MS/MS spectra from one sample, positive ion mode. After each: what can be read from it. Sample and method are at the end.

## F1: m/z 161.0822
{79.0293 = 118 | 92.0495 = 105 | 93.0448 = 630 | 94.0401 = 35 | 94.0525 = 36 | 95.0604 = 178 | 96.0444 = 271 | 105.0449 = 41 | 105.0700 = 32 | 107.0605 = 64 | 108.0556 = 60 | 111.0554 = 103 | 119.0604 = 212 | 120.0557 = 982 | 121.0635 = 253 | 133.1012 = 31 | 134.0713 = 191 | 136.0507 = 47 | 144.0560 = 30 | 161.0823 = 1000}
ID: Ion formula C8H9N4+; adduct and structure open. (p = 1.00). RT 0.0 min.
Fragment ions: 161.0823 = precursor; 134.0713 = C7H8N3+ loss of HCN; 121.0635 = C6H7N3+•; 120.0557 = C6H6N3+ loss of C2H3N; 119.0604 = C7H7N2+ loss of CH2N2; 108.0556 = C5H6N3+ loss of C3H3N; 107.0605 = C6H7N2+ loss of C2H2N2; 105.0449 = C6H5N2+ loss of C2H4N2; 95.0604 = C5H7N2+ loss of C3H2N2; 93.0448 = C5H5N2+ loss of C3H4N2; 92.0495 = C6H6N+ loss of C2H3N3; 79.0293 = C4H3N2+ loss of C4H6N2

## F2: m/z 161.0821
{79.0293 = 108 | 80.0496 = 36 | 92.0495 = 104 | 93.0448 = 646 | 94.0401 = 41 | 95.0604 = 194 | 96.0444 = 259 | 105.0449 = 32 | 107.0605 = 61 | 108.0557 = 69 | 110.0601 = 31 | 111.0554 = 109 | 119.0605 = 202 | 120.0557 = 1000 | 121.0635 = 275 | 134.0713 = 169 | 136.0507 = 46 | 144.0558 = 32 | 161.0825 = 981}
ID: Ion formula C8H9N4+; adduct and structure open. (p = 1.00). RT 0.1 min.
Fragment ions: 161.0825 = precursor; 134.0713 = C7H8N3+ loss of HCN; 121.0635 = C6H7N3+•; 120.0557 = C6H6N3+ loss of C2H3N; 119.0605 = C7H7N2+ loss of CH2N2; 108.0557 = C5H6N3+ loss of C3H3N; 107.0605 = C6H7N2+ loss of C2H2N2; 95.0604 = C5H7N2+ loss of C3H2N2; 94.0401 = C4H4N3+ loss of C4H5N; 93.0448 = C5H5N2+ loss of C3H4N2; 92.0495 = C6H6N+ loss of C2H3N3; 79.0293 = C4H3N2+ loss of C4H6N2

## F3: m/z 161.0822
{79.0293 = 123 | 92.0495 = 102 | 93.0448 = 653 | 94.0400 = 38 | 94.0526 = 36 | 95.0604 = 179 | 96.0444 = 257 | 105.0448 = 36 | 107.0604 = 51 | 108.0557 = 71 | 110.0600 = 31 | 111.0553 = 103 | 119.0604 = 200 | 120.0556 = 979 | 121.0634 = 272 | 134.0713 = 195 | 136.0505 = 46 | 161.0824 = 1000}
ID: Ion formula C8H9N4+; adduct and structure open. (p = 1.00). RT 0.2 min.
Fragment ions: 161.0824 = precursor; 134.0713 = C7H8N3+ loss of HCN; 121.0634 = C6H7N3+•; 120.0556 = C6H6N3+ loss of C2H3N; 119.0604 = C7H7N2+ loss of CH2N2; 108.0557 = C5H6N3+ loss of C3H3N; 107.0604 = C6H7N2+ loss of C2H2N2; 95.0604 = C5H7N2+ loss of C3H2N2; 93.0448 = C5H5N2+ loss of C3H4N2; 92.0495 = C6H6N+ loss of C2H3N3; 79.0293 = C4H3N2+ loss of C4H6N2

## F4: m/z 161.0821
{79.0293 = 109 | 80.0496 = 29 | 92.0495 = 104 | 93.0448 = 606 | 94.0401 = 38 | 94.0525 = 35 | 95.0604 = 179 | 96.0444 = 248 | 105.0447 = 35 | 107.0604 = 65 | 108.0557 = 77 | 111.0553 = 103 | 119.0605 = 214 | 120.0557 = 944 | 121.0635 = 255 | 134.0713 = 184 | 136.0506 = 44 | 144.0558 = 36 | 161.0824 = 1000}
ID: Ion formula C8H9N4+; adduct and structure open. (p = 1.00). RT 0.4 min.
Fragment ions: 161.0824 = precursor; 134.0713 = C7H8N3+ loss of HCN; 121.0635 = C6H7N3+•; 120.0557 = C6H6N3+ loss of C2H3N; 119.0605 = C7H7N2+ loss of CH2N2; 108.0557 = C5H6N3+ loss of C3H3N; 107.0604 = C6H7N2+ loss of C2H2N2; 95.0604 = C5H7N2+ loss of C3H2N2; 93.0448 = C5H5N2+ loss of C3H4N2; 92.0495 = C6H6N+ loss of C2H3N3; 79.0293 = C4H3N2+ loss of C4H6N2

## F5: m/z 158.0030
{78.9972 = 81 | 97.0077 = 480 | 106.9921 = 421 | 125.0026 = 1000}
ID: Not annotated. RT 0.5 min.

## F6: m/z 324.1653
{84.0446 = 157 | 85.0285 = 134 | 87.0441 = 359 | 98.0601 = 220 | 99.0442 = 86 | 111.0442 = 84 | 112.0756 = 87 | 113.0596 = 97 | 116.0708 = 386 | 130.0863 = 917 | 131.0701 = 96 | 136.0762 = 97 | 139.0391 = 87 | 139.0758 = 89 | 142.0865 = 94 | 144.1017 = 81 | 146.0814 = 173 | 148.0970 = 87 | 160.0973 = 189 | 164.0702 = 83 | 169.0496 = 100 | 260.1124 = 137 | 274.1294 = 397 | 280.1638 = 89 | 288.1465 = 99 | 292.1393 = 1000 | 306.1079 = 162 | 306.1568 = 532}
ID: Ion C13H26NO8+, likely [M+H]+ of C13H25NO8; structure open. Class: Organooxygen compounds. (p = 0.94). RT 1.0 min.
Fragment ions: 292.1393 = C12H22NO7+ loss of CH4O; 274.1294 = C12H20NO6+ loss of CH6O2; 260.1124 = C11H18NO6+ loss of C2H8O2; 169.0496 = C8H9O4+ loss of C5H17NO4; 164.0702 = C9H10NO2+ loss of C4H16O6; 160.0973 = C7H14NO3+ loss of C6H12O5; 148.0970 = C6H14NO3+ loss of C7H12O5; 146.0814 = C6H12NO3+ loss of C7H14O5; 144.1017 = C7H14NO2+ loss of C6H12O6; 142.0865 = C7H12NO2+ loss of C6H14O6; 139.0758 = C8H11O2+ loss of C5H15NO6; 139.0391 = C7H7O3+ loss of C6H19NO5; 136.0762 = C8H10NO+ loss of C5H16O7; 131.0701 = C6H11O3+ loss of C7H15NO5; 130.0863 = C6H12NO2+ loss of C7H14O6; 116.0708 = C5H10NO2+; 113.0596 = C6H9O2+; 112.0756 = C6H10NO+; 111.0442 = C6H7O2+; 99.0442 = C5H7O2+; 98.0601 = C5H8NO+; 87.0441 = C4H7O2+; 85.0285 = C4H5O2+; 84.0446 = C4H6NO+

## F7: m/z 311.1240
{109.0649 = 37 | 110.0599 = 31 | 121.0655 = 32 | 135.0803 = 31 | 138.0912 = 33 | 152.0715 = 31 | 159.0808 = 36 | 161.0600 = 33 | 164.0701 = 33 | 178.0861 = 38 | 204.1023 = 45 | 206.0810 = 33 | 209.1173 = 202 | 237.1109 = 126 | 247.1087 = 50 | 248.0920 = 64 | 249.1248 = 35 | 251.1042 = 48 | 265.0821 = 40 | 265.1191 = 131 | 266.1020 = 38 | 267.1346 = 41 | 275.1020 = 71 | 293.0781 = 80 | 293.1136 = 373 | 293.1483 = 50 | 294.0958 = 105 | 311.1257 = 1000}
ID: Ion C14H19N2O6+, likely [M+H]+ of C14H18N2O6; structure open. (p = 0.81). RT 1.2 min.
Fragment ions: 311.1257 = precursor; 293.1136 = C14H17N2O5+ loss of H2O; 275.1020 = C14H15N2O4+ loss of 2 H2O; 267.1346 = C13H19N2O4+ loss of CO2; 266.1020 = C13H16NO5+ loss of CH3NO; 265.1191 = C13H17N2O4+ loss of CH2O2; 265.0821 = C12H13N2O5+ loss of C2H6O; 248.0920 = C13H14NO4+ loss of CH5NO2; 247.1087 = C13H15N2O3+ loss of CH2O2 + H2O; 209.1173 = C12H17O3+ loss of C2H2N2O3; 206.0810 = C11H12NO3+ loss of C3H7NO3; 204.1023 = C12H14NO2+ loss of C2H5NO4; 178.0861 = C10H12NO2+ loss of C4H7NO4; 164.0701 = C9H10NO2+ loss of C5H9NO4; 161.0600 = C10H9O2+ loss of C4H10N2O4; 159.0808 = C11H11O+ loss of C3H8N2O5; 152.0715 = C8H10NO2+ loss of C6H9NO4; 138.0912 = C8H12NO+ loss of C6H7NO5; 135.0803 = C9H11O+ loss of C5H8N2O5; 121.0655 = C8H9O+ loss of C6H10N2O5; 110.0599 = C6H8NO+; 109.0649 = C7H9O+

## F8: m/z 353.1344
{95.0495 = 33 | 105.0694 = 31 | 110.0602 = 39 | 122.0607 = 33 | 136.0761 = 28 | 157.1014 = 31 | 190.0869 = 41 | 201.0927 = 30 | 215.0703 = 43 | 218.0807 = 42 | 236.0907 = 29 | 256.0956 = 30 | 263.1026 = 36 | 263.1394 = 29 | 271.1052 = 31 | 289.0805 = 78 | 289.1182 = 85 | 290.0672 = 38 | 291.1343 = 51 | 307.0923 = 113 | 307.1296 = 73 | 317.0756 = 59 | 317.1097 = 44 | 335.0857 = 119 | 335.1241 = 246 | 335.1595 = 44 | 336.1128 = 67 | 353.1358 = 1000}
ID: Ion formula C16H21N2O7+; adduct and structure open. (p = 0.97). RT 1.2 min.
Fragment ions: 353.1358 = precursor; 335.1241 = C16H19N2O6+ loss of H2O; 307.1296 = C15H19N2O5+ loss of CH2O2; 307.0923 = C14H15N2O6+ loss of C2H6O; 291.1343 = C15H19N2O4+ loss of CH2O3; 289.1182 = C15H17N2O4+ loss of CH2O2 + H2O; 271.1052 = C12H17NO6+•; 263.1394 = C14H19N2O3+ loss of C2H2O4; 263.1026 = C13H15N2O4+ loss of C3H6O3; 218.0807 = C12H12NO3+ loss of C4H9NO4; 215.0703 = C13H11O3+ loss of C3H10N2O4; 190.0869 = C11H12NO2+ loss of C5H9NO5; 157.1014 = C12H13+ loss of C4H8N2O7; 136.0761 = C8H10NO+; 122.0607 = C7H8NO+; 110.0602 = C6H8NO+; 105.0694 = C8H9+; 95.0495 = C6H7O+

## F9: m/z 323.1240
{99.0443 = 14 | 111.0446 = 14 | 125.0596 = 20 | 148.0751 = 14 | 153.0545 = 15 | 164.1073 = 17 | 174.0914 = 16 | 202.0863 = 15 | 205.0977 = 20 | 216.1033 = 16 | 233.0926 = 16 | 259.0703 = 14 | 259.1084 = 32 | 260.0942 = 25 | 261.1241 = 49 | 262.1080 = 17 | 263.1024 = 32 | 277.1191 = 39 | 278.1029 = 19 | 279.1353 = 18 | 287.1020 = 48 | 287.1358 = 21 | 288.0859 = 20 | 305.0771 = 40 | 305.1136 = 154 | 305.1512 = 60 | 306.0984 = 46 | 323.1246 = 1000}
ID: Ion formula C15H19N2O6+; adduct and structure open. (p = 1.00). RT 1.2 min.
Fragment ions: 323.1246 = precursor; 306.0984 = C15H16NO6+ loss of NH3; 305.1136 = C15H17N2O5+ loss of H2O; 288.0859 = C15H14NO5+ loss of H2O + NH3; 287.1020 = C15H15N2O4+ loss of 2 H2O; 278.1029 = C14H16NO5+ loss of CH3NO; 277.1191 = C14H17N2O4+ loss of CH2O2; 263.1024 = C13H15N2O4+ loss of C2H4O2; 262.1080 = C14H16NO4+ loss of CH3NO2; 261.1241 = C14H17N2O3+ loss of CH2O3; 259.1084 = C14H15N2O3+ loss of CH2O2 + H2O; 233.0926 = C12H13N2O3+ loss of C3H6O3; 205.0977 = C11H13N2O2+ loss of C4H6O4; 202.0863 = C12H12NO2+ loss of C3H7NO4; 174.0914 = C11H12NO+ loss of C4H7NO5; 164.1073 = C10H14NO+ loss of C5H5NO5; 153.0545 = C8H9O3+ loss of C7H10N2O3; 148.0751 = C9H10NO+ loss of C6H9NO5; 125.0596 = C7H9O2+ loss of C8H10N2O4; 111.0446 = C6H7O2+; 99.0443 = C5H7O2+

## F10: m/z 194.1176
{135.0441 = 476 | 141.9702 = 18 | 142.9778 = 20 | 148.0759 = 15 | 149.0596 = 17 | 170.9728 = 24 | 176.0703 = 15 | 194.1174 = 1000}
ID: Ion formula C11H16NO2+; adduct and structure open. (p = 1.00). RT 1.2 min.
Fragment ions: 194.1174 = precursor; 135.0441 = C8H7O2+ loss of C3H9N

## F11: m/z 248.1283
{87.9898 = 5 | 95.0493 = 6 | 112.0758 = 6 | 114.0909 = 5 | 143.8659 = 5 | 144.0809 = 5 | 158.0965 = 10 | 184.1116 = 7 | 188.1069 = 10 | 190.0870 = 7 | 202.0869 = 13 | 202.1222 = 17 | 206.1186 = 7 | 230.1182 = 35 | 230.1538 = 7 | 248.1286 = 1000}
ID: Ion formula C14H18NO3+; adduct and structure open. (p = 0.99). RT 1.3 min.
Candidates for C14H17NO3 [M+H]+, with the chance of each: O=C1CC2CCCCC23C2=CC(O)OC2=CCN13, p=16%; O=C1CCC23C4=C(CCN2CCC3C1)COC4=O, p=12%; 2-(4-oxopent-2-en-2-ylamino)-3-phenylpropanoic acid, CC(=O)C=C(C)NC(Cc1ccccc1)C(=O)O, p=6%; O=C1CC2CCCCC23c2ccoc2C(O)CN13, p=3%; not listed, p=63%
Fragment ions: 248.1286 = precursor; 230.1182 = C14H16NO2+ loss of H2O; 206.1186 = C12H16NO2+ loss of C2H2O; 202.1222 = C13H16NO+ loss of CH2O2; 202.0869 = C12H12NO2+ loss of C2H6O; 190.0870 = C11H12NO2+ loss of C3H6O; 188.1069 = C12H14NO+ loss of C2H4O2; 184.1116 = C13H14N+ loss of CH2O2 + H2O; 158.0965 = C11H12N+ loss of C3H6O3; 144.0809 = C10H10N+ loss of C4H8O3; 114.0909 = C6H12NO+ loss of C8H6O2; 112.0758 = C6H10NO+ loss of C8H8O2; 95.0493 = C6H7O+ loss of C8H11NO2

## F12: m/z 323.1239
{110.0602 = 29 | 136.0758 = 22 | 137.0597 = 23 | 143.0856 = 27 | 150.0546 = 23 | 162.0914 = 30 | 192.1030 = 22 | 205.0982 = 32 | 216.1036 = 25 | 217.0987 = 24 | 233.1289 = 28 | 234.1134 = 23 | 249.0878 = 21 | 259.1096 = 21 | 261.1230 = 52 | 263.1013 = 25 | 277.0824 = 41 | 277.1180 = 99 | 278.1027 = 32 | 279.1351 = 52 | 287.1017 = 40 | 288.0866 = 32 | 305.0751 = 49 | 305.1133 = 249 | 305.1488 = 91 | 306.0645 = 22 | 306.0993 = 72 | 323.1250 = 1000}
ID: Ion formula C15H19N2O6+; adduct and structure open. (p = 1.00). RT 1.3 min.
Fragment ions: 323.1250 = precursor; 305.1133 = C15H17N2O5+ loss of H2O; 288.0866 = C15H14NO5+ loss of H2O + NH3; 279.1351 = C14H19N2O4+ loss of CO2; 278.1027 = C14H16NO5+ loss of CH3NO; 277.1180 = C14H17N2O4+ loss of CH2O2; 277.0824 = C13H13N2O5+ loss of C2H6O; 261.1230 = C14H17N2O3+ loss of CH2O3; 249.0878 = C12H13N2O4+ loss of C3H6O2; 234.1134 = C13H16NO3+ loss of C2H3NO3; 233.1289 = C13H17N2O2+ loss of C2H2O4; 205.0982 = C11H13N2O2+ loss of C4H6O4; 192.1030 = C11H14NO2+ loss of C4H5NO4; 162.0914 = C10H12NO+ loss of C5H7NO5; 150.0546 = C8H8NO2+ loss of C7H11NO4; 143.0856 = C11H11+ loss of C4H8N2O6; 137.0597 = C8H9O2+ loss of C7H10N2O4; 136.0758 = C8H10NO+ loss of C7H9NO5; 110.0602 = C6H8NO+

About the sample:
Source given for the study: environmental samples
Instrument: Q Exactive
Preparation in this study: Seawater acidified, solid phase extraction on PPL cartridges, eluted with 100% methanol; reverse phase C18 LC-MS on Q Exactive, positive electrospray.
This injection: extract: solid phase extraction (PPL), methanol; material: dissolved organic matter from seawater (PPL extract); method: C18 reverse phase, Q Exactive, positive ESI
Project: Lab ETNP 2017 and 2018
Tags: DOM, marine metabolomes
